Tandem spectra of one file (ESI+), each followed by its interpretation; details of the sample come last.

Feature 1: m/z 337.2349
s, >30%: 337.235 [precursor]
m, 10-30%: 81.070 [C6H9+], 95.086 [C7H11+]
w, <10%: 55.055 [C4H7+], 57.034 [C3H5O+], 67.055 [C5H7+], 69.070 [C5H9+], 79.054 [C6H7+], 83.086 [C6H11+], 91.054 [C7H7+], 93.070 [C7H9+], 97.101 [C7H13+], 105.070 [C8H9+], 107.085 [C8H11+], 109.101 [C8H13+], 119.085 [C9H11+], 121.101, 123.117 [C9H15+], 133.101, 135.117, 195.099 [C9H16NaO3+], 319.226
Interpretation: Ion formula probably C18H34NaO4+. Elutes at 357 s.

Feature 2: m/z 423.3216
s, >30%: 56.050 [C3H6N+], 101.071 [C4H9N2O+], 115.086 [C5H11N2O+], 144.065 [C6H10NO3+], 161.092 [C6H13N2O3+]
m, 10-30%: 143.081 [C6H11N2O2+]
w, <10%: 67.054, 73.076, 81.070, 95.085, 97.076, 345.290, 363.300 [C22H39N2O2+]
Interpretation: Ion C24H43N2O4+, likely [M+H]+ of C24H42N2O4; structure open. Class: Carboxylic acids and derivatives. Elutes at 397 s.

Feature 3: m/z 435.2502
s, >30%: 98.984 [C2H4KO2+], 137.000 [C5H6KO2+], 155.010 [C5H8KO3+], 299.258 [C18H35O3+], 435.251 [precursor]
m, 10-30%: 57.034 [C3H5O+], 57.070 [C4H9+], 69.070 [C5H9+], 71.086 [C5H11+], 81.070 [C6H9+], 83.086 [C6H11+], 85.101 [C6H13+], 95.085 [C7H11+], 97.101 [C7H13+], 109.101 [C8H13+], 193.026 [C8H10KO3+], 211.036 [C8H12KO4+]
w, <10%: 55.055 [C4H7+], 67.055 [C5H7+], 111.117 [C8H15+], 123.117 [C9H15+], 137.133 [C10H17+]
Interpretation: Composition C23H40KO5+; not identified further. This ion alone may not settle the call. Elutes at 352 s.

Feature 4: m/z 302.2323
s, >30%: 60.045 [C2H6NO+], 106.050 [C3H8NO3+]
m, 10-30%: 88.039 [C3H6NO2+]
w, <10%: 57.070 [C4H9+], 71.086 [C5H11+], 81.070 [C6H9+], 83.086 [C6H11+], 85.101 [C6H13+], 95.085 [C7H11+], 97.101 [C7H13+], 109.101 [C8H13+], 123.117 [C9H15+]
Interpretation: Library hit: Ser-C13:0; C16H31NO4; [M+H]+; O=C(CCCCCCCCCCCC)NC(CO)C(=O)O. Branching and double-bond position are not determined by this spectrum. Elutes at 349 s.

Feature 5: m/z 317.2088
s, >30%: 317.209 [precursor]
m, 10-30%: 57.070 [C4H9+], 81.070 [C6H9+], 95.086 [C7H11+]
w, <10%: 55.055 [C4H7+], 57.034 [C3H5O+], 67.055 [C5H7+], 69.070 [C5H9+], 71.086 [C5H11+], 75.044 [C3H7O2+], 83.086 [C6H11+], 85.101 [C6H13+], 93.055 [C3H9O3+], 93.070 [C7H9+], 105.070 [C8H9+], 107.086 [C8H11+], 109.101 [C8H13+], 119.085 [C9H11+], 133.101, 145.101 [C11H13+], 147.116 [C11H15+], 299.202
Interpretation: Composition C18H30NaO3+; not identified further. This ion alone may not settle the call. Elutes at 379 s.

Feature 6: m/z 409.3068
s, >30%: 84.044 [C4H6NO+], 129.066 [C5H9N2O2+], 130.050 [C5H8NO3+], 147.076 [C5H11N2O3+]
m, 10-30%: 83.060 [C4H7N2+], 101.071 [C4H9N2O+]
w, <10%: 67.055 [C5H7+], 69.070, 81.070 [C6H9+], 83.086, 93.070, 95.085 [C7H11+], 102.055 [C4H8NO2+], 109.101 [C8H13+], 121.101, 123.117, 245.226, 263.237 [C18H31O+]
Interpretation: Ion C23H41N2O4+, likely [M+H]+ of C23H40N2O4; structure open. Class: Carboxylic acids and derivatives. Elutes at 387 s.

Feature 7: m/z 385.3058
s, >30%: 129.066 [C5H9N2O2+], 130.050 [C5H8NO3+], 147.076 [C5H11N2O3+]
m, 10-30%: 83.060 [C4H7N2+], 84.044 [C4H6NO+]
w, <10%: 57.070, 71.086, 81.070 [C6H9+], 83.086 [C6H11+], 85.101 [C6H13+], 95.085 [C7H11+], 101.071 [C4H9N2O+], 102.055 [C4H8NO2+], 109.101 [C8H13+], 256.263 [C16H34NO+]
Interpretation: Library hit: Gln-C16:0; C21H40N2O4; [M+H]+; C(CCC(N)=O)(NC(=O)CCCCCCCCCCCCCCC)C(=O)O. Chain isomers are possible. Elutes at 402 s.

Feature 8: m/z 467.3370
s, >30%: 67.055 [C5H7+], 81.070 [C6H9+], 95.085 [C7H11+], 97.101 [C7H13+], 109.101 [C8H13+], 125.096 [C8H13O+]
m, 10-30%: 55.055 [C4H7+], 69.070 [C5H9+], 79.054 [C6H7+], 83.086 [C6H11+], 93.070 [C7H9+], 107.085 [C8H11+], 121.101, 123.117 [C9H15+], 135.117, 137.132 [C10H17+], 149.132 [C11H17+], 155.107 [C9H15O2+], 173.132 [C13H17+], 189.112 [C9H17O4+], 279.232 [C18H31O2+], 313.274 [C19H37O3+]
Interpretation: Composition C27H47O6+; not identified further. Class: Fatty Acyls. Elutes at 390 s.

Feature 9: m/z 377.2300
s, >30%: 69.070 [C5H9+], 83.086 [C6H11+], 377.229 [precursor]
m, 10-30%: 57.070 [C4H9+], 81.070 [C6H9+], 95.085 [C7H11+], 109.101 [C8H13+], 157.101 [C12H13+], 159.117 [C12H15+], 183.117 [C14H15+], 251.180 [C19H23+], 317.208 [C18H30NaO3+]
w, <10%: 67.055 [C5H7+], 71.086 [C5H11+], 93.070 [C7H9+], 107.085 [C8H11+], 125.133 [C9H17+], 171.117 [C13H15+], 209.132, 252.187, 253.195 [C19H25+], 293.227
Interpretation: Ion C20H34NaO5+, likely [M+Na]+ of C20H34O5; structure open. Elutes at 395 s.

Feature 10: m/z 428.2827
s, >30%: 56.050 [C3H6N+], 74.024 [C2H4NO2+], 166.053 [C5H12NO3S+], 364.284 [C22H38NO3+]
m, 10-30%: 75.026 [C3H7S+], 149.027 [C5H9O3S+], 318.279 [C21H36NO+]
w, <10%: 55.055 [C4H7+], 57.070 [C4H9+], 67.054 [C5H7+], 69.070 [C5H9+], 74.060 [C3H8NO+], 81.070 [C6H9+], 83.086 [C6H11+], 93.070, 95.086 [C7H11+], 102.055 [C4H8NO2+], 107.085 [C8H11+], 109.101 [C8H13+], 120.081 [C8H10N+], 121.101, 166.084
Interpretation: Ion C23H42NO4S+, likely [M+H]+ of C23H41NO4S; structure open. Class: Carboxylic acids and derivatives. Elutes at 392 s.

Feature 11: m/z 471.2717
s, >30%: 299.258 [C18H35O3+]
m, 10-30%: 71.086 [C5H11+], 81.070 [C6H9+], 95.085 [C7H11+], 155.010 [C3H8O5P+]
w, <10%: 55.055, 57.070 [C4H9+], 67.055 [C5H7+], 69.070 [C5H9+], 83.086 [C6H11+], 85.101 [C6H13+], 93.070, 97.101 [C7H13+], 98.984 [H4O4P+], 107.086, 109.101 [C8H13+], 111.117, 121.101, 123.117 [C9H15+], 277.180, 435.249, 453.340
Interpretation: Lipid LPG 15:0 (C21H43O9P, [M+H]+); chains and positions are not fixed. Elutes at 353 s.

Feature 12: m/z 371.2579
s, >30%: 121.065 [C8H9O+]
m, 10-30%: 147.080 [C10H11O+], 161.096 [C11H13O+]
w, <10%: 56.050, 81.070 [C6H9+], 93.070 [C7H9+], 95.085 [C7H11+], 107.085 [C8H11+], 109.101 [C8H13+], 121.101, 135.080 [C9H11O+], 135.117, 145.101 [C11H13+], 159.080 [C11H11O+], 173.096 [C12H13O+], 175.112 [C12H15O+], 187.111 [C13H15O+], 201.163, 219.174 [C15H23O+], 335.237, 353.248 [C24H33O2+], 371.258 [precursor]
Interpretation: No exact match. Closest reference: Methandrostenolone, CC12C=CC(=O)C=C1CCC1C2CCC2(C)C1CCC2(C)O ([M+H]+ 301.2162), shifted by +70.0419 (+C4H6O). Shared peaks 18, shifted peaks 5. That gives C24H34O3 ([M+H]+). The scaffold is a hypothesis. Elutes at 369 s.

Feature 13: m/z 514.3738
s, >30%: 55.055 [C4H7+], 57.070 [C4H9+], 67.055 [C5H7+], 74.060 [C3H8NO+], 83.086 [C6H11+], 97.101 [C7H13+], 107.085 [C8H11+], 109.101 [C8H13+], 125.096 [C8H13O+], 127.112 [C8H15O+], 142.123 [C8H16NO+], 196.133 [C11H18NO2+], 212.164 [C12H22NO2+], 514.373 [precursor]
m, 10-30%: 79.054 [C6H7+], 81.070 [C6H9+], 158.154 [C9H20NO+], 189.112 [C9H17O4+], 198.149 [C11H20NO2+], 226.143 [C12H20NO3+], 368.279 [C21H38NO4+], 412.269 [C22H38NO6+]
Interpretation: Composition C28H52NO7+; not identified further. Elutes at 386 s.

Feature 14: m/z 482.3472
s, >30%: 71.086 [C5H11+], 140.143 [C9H18N+], 154.122 [C9H16NO+], 184.073 [C9H12O4+•], 194.154 [C12H20NO+], 212.164 [C12H22NO2+], 292.227 [C18H30NO2+], 293.211 [C18H29O3+], 326.232 [C18H32NO4+], 464.338 [C27H46NO5+], 482.341
m, 10-30%: 81.070 [C6H9+], 95.085 [C7H11+], 97.101 [C7H13+], 98.060 [C5H8NO+], 99.080 [C6H11O+], 109.101 [C8H13+], 125.096 [C8H13O+], 158.118 [C8H16NO2+], 186.149 [C10H20NO2+], 294.243 [C18H32NO2+], 310.237 [C18H32NO3+]
Interpretation: C27H48NO6+ fits the precursor and fragments; [M+H]+ of C27H47NO6. Structure not assigned. Elutes at 349 s.

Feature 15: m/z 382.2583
s, >30%: 164.107 [C10H14NO+], 192.138 [C12H18NO+], 290.211 [C18H28NO2+]
m, 10-30%: 67.055 [C5H7+], 79.054 [C6H7+], 97.101 [C7H13+], 107.085 [C8H11+], 125.096 [C8H13O+], 138.128 [C9H16N+], 189.112 [C9H17O4+], 364.248 [C21H34NO4+]
w, <10%: 71.086 [C5H11+], 80.050 [C5H6N+], 81.070 [C6H9+], 109.101 [C8H13+], 120.066 [C4H10NO3+], 135.080 [C9H11O+], 153.091 [C9H13O2+], 227.128 [C12H19O4+], 245.138 [C12H21O5+], 262.217 [C17H28NO+], 382.263 [precursor]
Interpretation: Ion C21H36NO5+, likely [M+H]+ of C21H35NO5; structure open. Elutes at 345 s.

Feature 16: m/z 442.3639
s, >30%: 76.076 [C3H10NO+], 129.102 [C6H13N2O+], 147.113 [C6H15N2O2+]
w, <10%: 58.066 [C3H8N+], 95.086, 296.258 [C18H34NO2+], 424.357
Interpretation: Ion C24H48N3O4+, likely [M+H]+ of C24H47N3O4; structure open. Class: Carboxylic acids and derivatives. Elutes at 387 s.

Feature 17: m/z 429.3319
s, >30%: 129.066 [C5H9N2O2+], 130.050 [C5H8NO3+], 147.076 [C5H11N2O3+]
m, 10-30%: 83.060 [C4H7N2+], 84.044 [C4H6NO+]
w, <10%: 57.070, 67.054, 69.070, 81.070 [C6H9+], 83.086 [C6H11+], 95.085 [C7H11+], 97.101, 101.071 [C4H9N2O+], 102.055 [C4H8NO2+], 109.101, 121.101, 135.117, 247.242, 265.252 [C18H33O+], 282.279, 394.296, 411.322 [C23H43N2O4+]
Interpretation: Ion C23H45N2O5+, likely [M+H]+ of C23H44N2O5; structure open. Class: Carboxylic acids and derivatives. Elutes at 347 s.

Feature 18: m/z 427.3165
s, >30%: 84.044 [C4H6NO+], 102.055 [C4H8NO2+], 129.066 [C5H9N2O2+], 130.050 [C5H8NO3+], 147.076 [C5H11N2O3+]
m, 10-30%: 57.070 [C4H9+], 69.070 [C5H9+], 71.086 [C5H11+], 81.070 [C6H9+], 83.060 [C4H7N2+], 83.086 [C6H11+], 95.085 [C7H11+], 97.101 [C7H13+], 101.071 [C4H9N2O+], 141.127 [C9H17O+], 298.274 [C18H36NO2+], 299.258 [C18H35O3+]
w, <10%: 109.101 [C8H13+], 111.117 [C8H15+], 123.117 [C9H15+], 245.226 [C18H29+], 263.237 [C18H31O+]
Interpretation: Ion C23H43N2O5+, likely [M+H]+ of C23H42N2O5; structure open. Class: Carboxylic acids and derivatives. Elutes at 356 s.

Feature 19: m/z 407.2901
s, >30%: 84.044 [C4H6NO+], 126.022, 129.066 [C5H9N2O2+], 130.050 [C5H8NO3+], 147.076 [C5H11N2O3+]
m, 10-30%: 57.070 [C4H9+], 67.055 [C5H7+], 81.070 [C6H9+], 83.060 [C4H7N2+], 83.086 [C6H11+], 93.070 [C7H9+], 95.085 [C7H11+], 101.071 [C4H9N2O+], 107.085 [C8H11+], 109.101 [C8H13+], 115.037, 121.101, 135.117, 243.211 [C18H27+], 261.221 [C18H29O+], 315.193
w, <10%: 71.086 [C5H11+]
Interpretation: Ion C23H39N2O4+, likely [M+H]+ of C23H38N2O4; structure open. Class: Carboxylic acids and derivatives. Elutes at 339 s.

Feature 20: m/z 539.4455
s, >30%: 67.055 [C5H7+], 81.070 [C6H9+], 95.085 [C7H11+], 109.101 [C8H13+], 145.101 [C11H13+], 187.148 [C14H19+], 201.164 [C15H21+], 521.435 [C36H57O2+], 539.444 [precursor]
m, 10-30%: 69.070 [C5H9+], 83.086 [C6H11+], 93.070 [C7H9+], 97.101 [C7H13+], 119.085 [C9H11+], 125.096 [C8H13O+], 131.085 [C10H11+], 159.116 [C12H15+], 171.117 [C13H15+], 199.148 [C15H19+], 211.148 [C16H19+], 213.164 [C16H21+], 215.179 [C16H23+]
Interpretation: Ion formula probably C36H59O3+. Elutes at 383 s.

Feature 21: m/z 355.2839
s, >30%: 55.055, 57.070, 67.055, 69.070, 71.086, 81.070 [C6H9+], 83.086 [C6H11+], 95.085 [C7H11+], 97.101 [C7H13+], 109.101 [C8H13+], 123.117 [C9H15+], 355.286 [precursor]
m, 10-30%: 57.034, 85.101 [C6H13+], 93.070 [C7H9+], 107.086 [C8H11+], 121.101, 133.101, 141.127, 155.143, 245.226 [C18H29+], 263.237 [C18H31O+]
Interpretation: [M+H]+ of C21H38O4. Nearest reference: MG 18:2; the fit is partial. The chain is known only by its carbons and double bonds. Belongs to monoacylglycerol. Elutes at 403 s.

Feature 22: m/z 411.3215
s, >30%: 84.044 [C4H6NO+], 129.066 [C5H9N2O2+], 130.050 [C5H8NO3+], 147.076 [C5H11N2O3+]
m, 10-30%: 83.060 [C4H7N2+]
w, <10%: 67.055, 69.070 [C5H9+], 81.070 [C6H9+], 83.086 [C6H11+], 93.070, 95.085 [C7H11+], 97.101, 101.071 [C4H9N2O+], 102.055, 107.085, 109.101 [C8H13+], 121.101, 135.117, 265.253 [C18H33O+], 282.279
Interpretation: Ion C23H43N2O4+, likely [M+H]+ of C23H42N2O4; structure open. Class: Carboxylic acids and derivatives. Elutes at 347 s.

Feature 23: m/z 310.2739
s, >30%: 57.070 [C4H9+], 67.055 [C5H7+], 69.070 [C5H9+], 71.086 [C5H11+], 79.054 [C6H7+], 81.070 [C6H9+], 83.086 [C6H11+], 93.070 [C7H9+], 95.085 [C7H11+], 97.101 [C7H13+], 107.085 [C8H11+], 109.101 [C8H13+], 121.101, 135.117, 264.268, 265.253, 278.219, 292.263, 310.274 [precursor]
m, 10-30%: 55.055 [C4H7+], 82.065 [C5H8N+], 110.060
Interpretation: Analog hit: MG 16:1 | [M+H-H2O]+ | delta -0.9840 | +HN -O. (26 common, 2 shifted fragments) That gives C19H36NO2+. The formula is firmer than the structure. Elutes at 410 s.

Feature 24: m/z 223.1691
s, >30%: 67.055 [C5H7+], 81.070 [C6H9+], 95.085 [C7H11+], 109.101 [C8H13+]
m, 10-30%: 79.054 [C6H7+], 93.070 [C7H9+], 107.085 [C8H11+], 121.101, 187.148 [C14H19+], 223.169 [precursor]
w, <10%: 69.070 [C5H9+], 83.085 [C6H11+], 95.049 [C6H7O+], 119.085 [C9H11+], 123.117 [C9H15+], 131.085, 145.101 [C11H13+], 149.096 [C10H13O+], 163.112, 163.148 [C12H19+], 191.106, 205.158 [C14H21O+]
Interpretation: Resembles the [M+H-H2O]+ spectrum of FA 20:2;O (m/z 307.2632); the precursor differs by -C6H12. (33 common, 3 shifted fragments) Ion formula C14H23O2+. The formula is firmer than the structure. Elutes at 381 s.

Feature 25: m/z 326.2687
s, >30%: 57.070 [C4H9+], 67.054 [C5H7+], 69.070 [C5H9+], 71.086 [C5H11+], 81.070 [C6H9+], 83.086 [C6H11+], 93.070 [C7H9+], 95.085 [C7H11+], 97.101 [C7H13+], 109.101 [C8H13+], 111.117 [C8H15+], 121.101, 135.117, 233.226, 251.236, 280.263, 298.274, 308.222
m, 10-30%: 107.085 [C8H11+], 123.117 [C9H15+], 168.102 [C9H14NO2+], 326.271 [precursor]
Interpretation: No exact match. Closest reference: FA 16:1 ([M+H]+ 255.2319), shifted by +71.0371 (+C3H5NO). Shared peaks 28, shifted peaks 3. Likely C19H35NO3, observed as [M+H]+. Treat the relationship as a lead only. Elutes at 381 s.

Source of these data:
Source given for the study: environmental samples
Acquired on: Q Exactive
Preparation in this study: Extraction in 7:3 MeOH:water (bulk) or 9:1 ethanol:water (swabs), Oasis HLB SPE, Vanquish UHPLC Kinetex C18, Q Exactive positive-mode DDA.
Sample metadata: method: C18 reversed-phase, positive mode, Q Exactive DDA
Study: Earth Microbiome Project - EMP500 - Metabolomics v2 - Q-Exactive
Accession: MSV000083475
